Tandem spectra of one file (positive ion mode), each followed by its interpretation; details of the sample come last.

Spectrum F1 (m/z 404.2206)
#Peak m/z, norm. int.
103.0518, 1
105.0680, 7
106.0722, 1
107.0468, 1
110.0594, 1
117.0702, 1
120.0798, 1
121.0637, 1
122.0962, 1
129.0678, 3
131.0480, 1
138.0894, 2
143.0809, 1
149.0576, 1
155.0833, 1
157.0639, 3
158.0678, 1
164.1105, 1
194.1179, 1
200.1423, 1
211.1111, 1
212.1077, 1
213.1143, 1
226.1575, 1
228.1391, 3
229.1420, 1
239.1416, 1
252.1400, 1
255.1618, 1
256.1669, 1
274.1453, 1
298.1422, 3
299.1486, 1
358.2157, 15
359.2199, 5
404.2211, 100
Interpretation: Likely formula C26H29NO3 ([M+H]+, ion C26H30NO3+). Confidence 0.94. Eluted at 8.6 min.
Peak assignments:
  404.2211 C26H30NO3+ (precursor)
  358.2157 C25H28NO+ (loss of CH2O2)
  298.1422 C18H20NO3+
  256.1669 C17H22NO+
  239.1416 C17H19O+
  226.1575 C16H20N+
  200.1423 C14H18N+
  194.1179 C11H16NO2+
  157.0639 C11H9O+
  155.0833 C12H11+
  149.0576 C9H9O2+
  138.0894 C8H12NO+
  131.0480 C9H7O+
  129.0678 C10H9+
  121.0637 C8H9O+
  120.0798 C8H10N+
  117.0702 C9H9+
  110.0594 C6H8NO+
  107.0468 C7H7O+
  105.0680 C8H9+
  103.0518 C8H7+

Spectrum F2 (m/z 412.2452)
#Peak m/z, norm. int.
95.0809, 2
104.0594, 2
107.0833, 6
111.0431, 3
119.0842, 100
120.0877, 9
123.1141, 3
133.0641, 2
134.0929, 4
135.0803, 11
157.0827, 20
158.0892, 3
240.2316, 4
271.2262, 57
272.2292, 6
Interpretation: Lipid: LPE 13:0 (C18H38NO7P, [M+H]+). Eluted at 8.7 min.
Peak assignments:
  271.2262 C16H31O3+
  240.2316 C15H30NO+
  135.0803 C9H11O+
  119.0842 C9H11+
  107.0833 C8H11+

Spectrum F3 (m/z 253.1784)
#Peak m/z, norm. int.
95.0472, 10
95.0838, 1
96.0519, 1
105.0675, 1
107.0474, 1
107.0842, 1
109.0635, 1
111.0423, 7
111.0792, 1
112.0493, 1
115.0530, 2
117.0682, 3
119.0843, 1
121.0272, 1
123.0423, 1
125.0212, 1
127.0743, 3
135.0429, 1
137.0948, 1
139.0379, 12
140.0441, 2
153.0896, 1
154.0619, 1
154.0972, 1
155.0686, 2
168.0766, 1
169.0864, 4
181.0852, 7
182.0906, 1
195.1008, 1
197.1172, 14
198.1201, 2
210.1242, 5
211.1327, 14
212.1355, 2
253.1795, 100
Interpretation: Likely formula C15H24O3 ([M+H]+, ion C15H25O3+). Likely class: Pyrans. Confidence 1.00. Eluted at 8.9 min.
Peak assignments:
  253.1795 C15H25O3+ (precursor)
  211.1327 C12H19O3+ (loss of C3H6)
  197.1172 C11H17O3+ (loss of C4H8)
  195.1008 C11H15O3+ (loss of C4H10)
  181.0852 C10H13O3+ (loss of C5H12)
  155.0686 C8H11O3+ (loss of C7H14)
  153.0896 C9H13O2+
  139.0379 C7H7O3+
  137.0948 C9H13O+
  135.0429 C8H7O2+
  127.0743 C7H11O2+
  125.0212 C6H5O3+
  123.0423 C7H7O2+
  121.0272 C7H5O2+
  119.0843 C9H11+
  117.0682 C9H9+
  115.0530 C9H7+
  111.0792 C7H11O+
  111.0423 C6H7O2+
  109.0635 C7H9O+
  107.0842 C8H11+
  107.0474 C7H7O+
  105.0675 C8H9+
  95.0838 C7H11+
  95.0472 C6H7O+

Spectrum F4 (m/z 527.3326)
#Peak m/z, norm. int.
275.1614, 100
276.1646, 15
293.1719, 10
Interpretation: Composition C30H48NaO6+; not identified further. Confidence 0.99. Eluted at 9.0 min.

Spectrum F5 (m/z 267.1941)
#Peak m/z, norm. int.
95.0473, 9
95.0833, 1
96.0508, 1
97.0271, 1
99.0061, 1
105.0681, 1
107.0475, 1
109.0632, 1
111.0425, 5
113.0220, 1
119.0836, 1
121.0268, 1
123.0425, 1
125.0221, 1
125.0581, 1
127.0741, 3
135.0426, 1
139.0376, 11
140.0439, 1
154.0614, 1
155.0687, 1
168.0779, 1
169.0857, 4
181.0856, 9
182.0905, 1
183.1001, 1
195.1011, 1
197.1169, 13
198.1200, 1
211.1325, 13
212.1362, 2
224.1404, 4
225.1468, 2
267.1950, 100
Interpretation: Composition C16H27O3+; not identified further. Likely class: Pyrans. Confidence 1.00. Eluted at 9.4 min.
Peak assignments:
  267.1950 C16H27O3+ (precursor)
  225.1468 C13H21O3+ (loss of C3H6)
  211.1325 C12H19O3+ (loss of C4H8)
  197.1169 C11H17O3+ (loss of C5H10)
  195.1011 C11H15O3+ (loss of C5H12)
  183.1001 C10H15O3+ (loss of C6H12)
  181.0856 C10H13O3+ (loss of C6H14)
  169.0857 C9H13O3+ (loss of C7H14)
  155.0687 C8H11O3+
  139.0376 C7H7O3+
  127.0741 C7H11O2+
  125.0581 C7H9O2+
  125.0221 C6H5O3+
  123.0425 C7H7O2+
  121.0268 C7H5O2+
  119.0836 C9H11+
  113.0220 C5H5O3+
  111.0425 C6H7O2+
  109.0632 C7H9O+
  107.0475 C7H7O+
  105.0681 C8H9+
  99.0061 C4H3O3+
  97.0271 C5H5O2+
  95.0833 C7H11+
  95.0473 C6H7O+

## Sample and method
Organism: Photorhabdus
Instrument: impact
Preparation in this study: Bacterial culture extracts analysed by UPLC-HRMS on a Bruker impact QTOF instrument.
Data set: Xenorhabdus Photorhabdus GoetheUni
Repository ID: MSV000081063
